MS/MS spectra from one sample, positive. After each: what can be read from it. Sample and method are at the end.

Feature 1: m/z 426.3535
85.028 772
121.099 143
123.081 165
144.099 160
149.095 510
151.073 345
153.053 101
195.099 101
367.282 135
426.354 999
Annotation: Composition C25H48NO4+; not identified further. Likely class: Fatty Acyls. Retention time: 7.0 min.
Fragment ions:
- 426.354 C25H48NO4+ (precursor)
- 367.282 C22H39O4+
- 153.053 C8H9O3+
- 151.073 C9H11O2+
- 149.095 C10H13O+
- 123.081 C8H11O+
- 121.099 C9H13+
- 85.028 C4H5O2+

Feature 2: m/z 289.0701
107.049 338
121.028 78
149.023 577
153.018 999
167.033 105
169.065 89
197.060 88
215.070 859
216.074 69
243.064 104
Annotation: Dihydrokaempferol, C15H12O6, [M+H]+, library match (level 2). SMILES O=C1c2c(O)cc(O)cc2OC(c2ccc(O)cc2)C1O. Retention time: 3.7 min.
Fragment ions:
- 243.064 C14H11O4+
- 215.070 C13H11O3+
- 197.060 C13H9O2+
- 167.033 C8H7O4+
- 153.018 C7H5O4+
- 149.023 C8H5O3+
- 121.028 C7H5O2+
- 107.049 C7H7O+

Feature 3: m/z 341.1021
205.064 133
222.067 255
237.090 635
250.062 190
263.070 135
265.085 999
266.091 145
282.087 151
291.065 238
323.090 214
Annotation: Likely formula C19H16O6 ([M+H]+, ion C19H17O6+). Retention time: 3.5 min.
Fragment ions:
- 323.090 C19H15O5+
- 291.065 C18H11O4+
- 265.085 C17H13O3+
- 263.070 C17H11O3+
- 237.090 C16H13O2+
- 205.064 C15H9O+

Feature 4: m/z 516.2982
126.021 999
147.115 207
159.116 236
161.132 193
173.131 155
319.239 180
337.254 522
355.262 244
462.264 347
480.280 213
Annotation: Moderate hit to taurohyocholic acid, CC(CCC(=O)NCCS(=O)(=O)O)C1CCC2C3C(O)C(O)C4CC(O)CCC4(C)C3CCC12C; C26H45NO7S as [M+H]+. The formula is firmer than the structure. Compound class: Steroids and steroid derivatives. Retention time: 4.3 min.
Fragment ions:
- 480.280 C26H42NO5S+
- 462.264 C26H40NO4S+
- 319.239 C24H31+
- 173.131 C13H17+
- 161.132 C12H17+
- 159.116 C12H15+
- 147.115 C11H15+
- 126.021 C2H8NO3S+

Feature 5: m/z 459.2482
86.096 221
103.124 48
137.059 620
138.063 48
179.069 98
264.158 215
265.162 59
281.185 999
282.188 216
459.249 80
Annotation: Likely formula C25H34N2O6 ([M+H]+, ion C25H35N2O6+). Likely class: Phenols. Retention time: 4.1 min.
Fragment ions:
- 459.249 C25H35N2O6+ (precursor)
- 281.185 C15H25N2O3+
- 264.158 C15H22NO3+
- 179.069 C10H11O3+
- 137.059 C8H9O2+
- 103.124 C5H15N2+
- 86.096 C5H12N+
Candidates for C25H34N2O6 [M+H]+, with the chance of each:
- COc1cc(CCC(=O)NCCCCCNC(=O)CCc2ccc(O)c(OC)c2)ccc1O (in silico), p=0.18
- COc1ccc(CCC(=O)NCCCCCNC(=O)CCc2ccc(OC)c(O)c2)cc1O (in silico), p=0.03
- other, p=0.79

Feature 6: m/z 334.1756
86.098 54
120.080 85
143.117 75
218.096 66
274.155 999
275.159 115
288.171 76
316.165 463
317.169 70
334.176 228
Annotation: Likely formula C17H23N3O4 ([M+H]+, ion C17H24N3O4+). Retention time: 3.5 min.
Fragment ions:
- 334.176 C17H24N3O4+ (precursor)
- 316.165 C17H22N3O3+
- 288.171 C16H22N3O2+
- 274.155 C15H20N3O2+
- 218.096 C16H12N+
- 143.117 C7H15N2O+
- 120.080 C8H10N+

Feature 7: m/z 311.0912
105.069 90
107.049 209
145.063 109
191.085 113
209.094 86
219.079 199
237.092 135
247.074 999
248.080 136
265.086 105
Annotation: Composition C18H15O5+; not identified further. Retention time: 3.6 min.
Fragment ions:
- 265.086 C17H13O3+
- 247.074 C17H11O2+
- 219.079 C16H11O+
- 209.094 C15H13O+
- 191.085 C15H11+
- 145.063 C10H9O+
- 107.049 C7H7O+
- 105.069 C8H9+

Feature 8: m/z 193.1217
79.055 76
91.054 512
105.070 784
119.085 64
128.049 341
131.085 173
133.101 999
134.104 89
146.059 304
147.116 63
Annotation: Composition C12H17O2+; not identified further. Retention time: 3.0 min.
Fragment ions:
- 147.116 C11H15+
- 133.101 C10H13+
- 131.085 C10H11+
- 119.085 C9H11+
- 105.070 C8H9+
- 91.054 C7H7+
- 79.055 C6H7+
Candidates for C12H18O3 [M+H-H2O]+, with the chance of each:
- Jasmonic acid, CCC=CCC1C(=O)CCC1CC(=O)O, p=0.12
- other, p=0.88

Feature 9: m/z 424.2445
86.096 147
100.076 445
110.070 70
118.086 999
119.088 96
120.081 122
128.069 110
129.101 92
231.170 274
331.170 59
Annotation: Likely formula C21H33N3O6 ([M+H]+, ion C21H34N3O6+). Likely class: Carboxylic acids and derivatives. Retention time: 3.4 min.
Fragment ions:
- 231.170 C11H23N2O3+
- 129.101 C6H13N2O+
- 128.069 C6H10NO2+
- 120.081 C8H10N+
- 118.086 C5H12NO2+
- 110.070 C5H8N3+
- 100.076 C5H10NO+
- 86.096 C5H12N+

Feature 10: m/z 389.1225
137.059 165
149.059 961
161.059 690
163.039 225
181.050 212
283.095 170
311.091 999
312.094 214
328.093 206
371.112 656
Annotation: Likely formula C20H20O8 ([M+H]+, ion C20H21O8+). Retention time: 4.2 min.
Fragment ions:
- 371.112 C20H19O7+
- 311.091 C18H15O5+
- 283.095 C17H15O4+
- 181.050 C9H9O4+
- 163.039 C9H7O3+
- 161.059 C10H9O2+
- 149.059 C9H9O2+
- 137.059 C8H9O2+

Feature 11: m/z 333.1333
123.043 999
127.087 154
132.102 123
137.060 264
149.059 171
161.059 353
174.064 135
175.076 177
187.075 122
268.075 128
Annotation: Likely formula C18H20O6 ([M+H]+, ion C18H21O6+). Retention time: 3.0 min.
Fragment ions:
- 187.075 C12H11O2+
- 175.076 C11H11O2+
- 161.059 C10H9O2+
- 149.059 C9H9O2+
- 137.060 C8H9O2+
- 123.043 C7H7O2+

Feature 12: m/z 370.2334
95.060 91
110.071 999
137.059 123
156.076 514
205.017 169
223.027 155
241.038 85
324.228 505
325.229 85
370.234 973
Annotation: Ion formula probably C18H32N3O5+. Retention time: 3.1 min.
Fragment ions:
- 370.234 C18H32N3O5+ (precursor)
- 324.228 C17H30N3O3+
- 156.076 C6H10N3O2+
- 137.059 C8H9O2+
- 110.071 C5H8N3+
- 95.060 C5H7N2+

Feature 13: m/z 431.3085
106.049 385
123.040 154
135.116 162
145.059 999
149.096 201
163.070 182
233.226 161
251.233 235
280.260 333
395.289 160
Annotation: Likely formula C22H42N2O6 ([M+H]+, ion C22H43N2O6+). Likely class: Carboxylic acids and derivatives. Retention time: 6.6 min.
Fragment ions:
- 395.289 C22H39N2O4+
- 280.260 C18H34NO+
- 251.233 C17H31O+
- 233.226 C17H29+
- 163.070 C5H11N2O4+
- 149.096 C10H13O+
- 145.059 C5H9N2O3+
- 135.116 C10H15+
- 123.040 C2H7N2O4+
- 106.049 C3H8NO3+
Candidates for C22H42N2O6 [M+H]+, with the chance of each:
- N-3-hydroxy-13-methyl-hexadecanoyl glycyl-serine, CC(C)CCCCCCCCCCCC(O)CC(=O)NCC(=O)NC(CO)C(=O)O, p=0.30
- CCCC(C)CCCCCCCCCC(O)CC(=O)NCC(=O)NC(CO)C(=O)O, p=0.04
- other, p=0.66

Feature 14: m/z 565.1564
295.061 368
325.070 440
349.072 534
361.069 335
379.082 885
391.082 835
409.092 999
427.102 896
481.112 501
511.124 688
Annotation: C26H28O14, seen as [M+H]+. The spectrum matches Isoschaftoside, O=c1cc(-c2ccc(O)cc2)oc2c(C3OC(CO)C(O)C(O)C3O)c(O)c(C3OCC(O)C(O)C3O)c(O)c12 (MSI level 2). The spectrum does not separate it from Schaftoside (O=c1cc(-c2ccc(O)cc2)oc2c(C3OCC(O)C(O)C3O)c(O)c(C3OC(CO)C(O)C(O)C3O)c(O)c12). Retention time: 3.3 min.
Fragment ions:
- 511.124 C26H23O11+
- 481.112 C25H21O10+
- 409.092 C15H21O13+
- 391.082 C15H19O12+
- 379.082 C14H19O12+
- 349.072 C13H17O11+
- 325.070 C18H13O6+
- 295.061 C17H11O5+

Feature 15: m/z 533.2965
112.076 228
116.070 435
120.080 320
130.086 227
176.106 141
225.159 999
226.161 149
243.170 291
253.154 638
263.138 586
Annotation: Likely formula C27H40N4O7 ([M+H]+, ion C27H41N4O7+). Retention time: 3.6 min.
Fragment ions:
- 263.138 C14H19N2O3+
- 253.154 C13H21N2O3+
- 243.170 C12H23N2O3+
- 225.159 C12H21N2O2+
- 176.106 C11H14NO+
- 130.086 C6H12NO2+
- 120.080 C8H10N+
- 116.070 C5H10NO2+
- 112.076 C6H10NO+

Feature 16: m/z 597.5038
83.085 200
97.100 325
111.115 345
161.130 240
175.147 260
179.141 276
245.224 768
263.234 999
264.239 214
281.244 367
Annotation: Composition C36H69O6+; not identified further. Retention time: 6.8 min.
Fragment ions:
- 281.244 C18H33O2+
- 263.234 C18H31O+
- 245.224 C18H29+
- 179.141 C12H19O+
- 175.147 C13H19+
- 111.115 C8H15+
- 97.100 C7H13+
- 83.085 C6H11+

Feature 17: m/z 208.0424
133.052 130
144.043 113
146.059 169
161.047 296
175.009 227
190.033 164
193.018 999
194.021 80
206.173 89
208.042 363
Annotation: Ion formula probably C10H10NO2S+. Retention time: 3.1 min.
Fragment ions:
- 208.042 C10H10NO2S+ (precursor)
- 190.033 C10H8NOS+
- 146.059 C9H8NO+
- 144.043 C9H6NO+

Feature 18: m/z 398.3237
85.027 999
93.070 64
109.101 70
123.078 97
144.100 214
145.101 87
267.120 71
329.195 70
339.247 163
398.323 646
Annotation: Lipid: CAR 16:1 (C23H43NO4, [M+H]+). Retention time: 6.5 min.
Fragment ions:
- 398.323 C23H44NO4+ (precursor)
- 144.100 C7H14NO2+
- 109.101 C8H13+
- 93.070 C7H9+
- 85.027 C4H5O2+

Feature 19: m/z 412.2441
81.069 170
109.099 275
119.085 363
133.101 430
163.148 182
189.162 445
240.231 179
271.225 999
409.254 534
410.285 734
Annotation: [M+H]+ of LPE 13:0, C18H38NO7P (rule-based lipid annotation). Retention time: 5.6 min.
Fragment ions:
- 271.225 C16H31O3+
- 240.231 C15H30NO+
- 189.162 C14H21+
- 163.148 C12H19+
- 133.101 C10H13+
- 119.085 C9H11+
- 109.099 C8H13+
- 81.069 C6H9+

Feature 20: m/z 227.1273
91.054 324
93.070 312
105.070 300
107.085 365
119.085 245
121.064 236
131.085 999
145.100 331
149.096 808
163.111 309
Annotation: [M+H]+ of 12-hydroxyjasmonic acid (C12H18O4); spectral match. O=C(O)CC1CCC(=O)C1CC=CCCO. Retention time: 3.1 min.
Fragment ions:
- 163.111 C11H15O+
- 149.096 C10H13O+
- 145.100 C11H13+
- 131.085 C10H11+
- 121.064 C8H9O+
- 119.085 C9H11+
- 107.085 C8H11+
- 105.070 C8H9+
- 93.070 C7H9+
- 91.054 C7H7+

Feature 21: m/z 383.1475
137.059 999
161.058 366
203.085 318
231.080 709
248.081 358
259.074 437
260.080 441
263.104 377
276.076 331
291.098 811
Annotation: Composition C22H23O6+; not identified further. Retention time: 5.6 min.
Fragment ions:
- 291.098 C19H15O3+
- 263.104 C18H15O2+
- 231.080 C17H11O+
- 203.085 C16H11+
- 161.058 C10H9O2+
- 137.059 C8H9O2+

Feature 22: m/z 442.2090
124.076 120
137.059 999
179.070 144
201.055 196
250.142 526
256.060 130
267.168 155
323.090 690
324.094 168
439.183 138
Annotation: No annotation. Retention time: 4.4 min.

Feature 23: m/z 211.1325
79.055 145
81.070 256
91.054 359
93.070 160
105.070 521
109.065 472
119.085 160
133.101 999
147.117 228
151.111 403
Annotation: C12H18O3, seen as [M+H]+. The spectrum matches Jasmonic acid, C(C=CCC)C1C(=O)CCC1CC(=O)O (MSI level 2). Retention time: 3.0 min.
Fragment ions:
- 151.111 C10H15O+ (*C1CCC(=O)C1CC=CCC)
- 147.117 C11H15+
- 133.101 C10H13+
- 119.085 C9H11+
- 109.065 C7H9O+
- 105.070 C8H9+
- 93.070 C7H9+
- 91.054 C7H7+
- 81.070 C6H9+
- 79.055 C6H7+

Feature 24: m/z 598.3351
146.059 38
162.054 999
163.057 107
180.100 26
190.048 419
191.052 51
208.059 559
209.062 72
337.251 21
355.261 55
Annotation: No annotation. Retention time: 5.6 min.

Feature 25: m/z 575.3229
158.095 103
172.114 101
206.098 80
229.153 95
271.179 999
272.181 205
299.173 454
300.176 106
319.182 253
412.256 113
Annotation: No confident match or formula. Retention time: 5.9 min.

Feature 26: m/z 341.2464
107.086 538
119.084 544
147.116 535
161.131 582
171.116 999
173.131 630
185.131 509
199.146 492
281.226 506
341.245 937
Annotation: Composition C23H33O2+; not identified further. Retention time: 5.0 min.
Fragment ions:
- 341.245 C23H33O2+ (precursor)
- 281.226 C21H29+
- 199.146 C15H19+
- 185.131 C14H17+
- 173.131 C13H17+
- 171.116 C13H15+
- 161.131 C12H17+
- 147.116 C11H15+
- 119.084 C9H11+
- 107.086 C8H11+

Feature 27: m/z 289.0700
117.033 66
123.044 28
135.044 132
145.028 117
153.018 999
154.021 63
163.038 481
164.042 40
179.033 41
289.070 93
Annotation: Eriodictyol, C15H12O6, [M+H]+, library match (level 2). SMILES O=C1CC(c2ccc(O)c(O)c2)Oc2cc(O)cc(O)c21 The isomer O=C1c2cc(O)cc(O)c2OCC1c1ccc(O)c(O)c1 fits about as well. Retention time: 4.1 min.
Fragment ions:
- 289.070 C15H13O6+ (precursor)
- 179.033 C9H7O4+
- 163.038 C9H7O3+
- 153.018 C7H5O4+
- 145.028 C9H5O2+
- 135.044 C8H7O2+
- 123.044 C7H7O2+
- 117.033 C8H5O+

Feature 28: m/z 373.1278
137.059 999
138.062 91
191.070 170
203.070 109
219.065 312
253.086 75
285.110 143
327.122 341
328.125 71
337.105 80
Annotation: Likely formula C20H20O7 ([M+H]+, ion C20H21O7+). Retention time: 3.9 min.
Fragment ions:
- 337.105 C20H17O5+
- 327.122 C19H19O5+
- 285.110 C17H17O4+
- 253.086 C16H13O3+
- 219.065 C12H11O4+
- 203.070 C12H11O3+
- 191.070 C11H11O3+
- 137.059 C8H9O2+

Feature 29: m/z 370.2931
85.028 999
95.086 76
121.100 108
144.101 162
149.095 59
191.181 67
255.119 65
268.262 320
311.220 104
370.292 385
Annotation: Fragments are those of a acylcarnitine. Mass fits CAR 14:1, C21H39NO4, as [M+H]+. Retention time: 5.9 min.
Fragment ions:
- 370.292 C21H40NO4+ (precursor)
- 311.220 C18H31O4+
- 268.262 C17H34NO+
- 149.095 C10H13O+
- 144.101 C7H14NO2+
- 121.100 C9H13+
- 95.086 C7H11+
- 85.028 C4H5O2+

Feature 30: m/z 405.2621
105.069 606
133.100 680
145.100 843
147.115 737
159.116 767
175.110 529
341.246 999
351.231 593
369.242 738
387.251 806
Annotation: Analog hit: 1beta,3alpha,7alpha-Trihydroxy-5beta-cholan-24-oic Acid | CC(CCC(=O)O)C1CCC2C3C(O)CC4CC(O)CC(O)C4(C)C3CCC12C | [M+H-2H2O]+ | delta +31.9898 | +O2. 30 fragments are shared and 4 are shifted. That gives C24H37O5+. Treat the relationship as a lead only. Retention time: 5.2 min.
Fragment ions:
- 387.251 C24H35O4+
- 369.242 C24H33O3+
- 351.231 C24H31O2+
- 175.110 C12H15O+
- 159.116 C12H15+
- 147.115 C11H15+
- 145.100 C11H13+
- 133.100 C10H13+
- 105.069 C8H9+

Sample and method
Sample origin: Mus musculus
Acquired on: maXis
Preparation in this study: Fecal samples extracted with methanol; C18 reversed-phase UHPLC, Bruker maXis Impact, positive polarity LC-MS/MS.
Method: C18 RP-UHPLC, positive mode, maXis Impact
Material: feces
Extract: methanol
Dataset: SEED Mouse Fecal
Tags: mouse, fecal, SEED
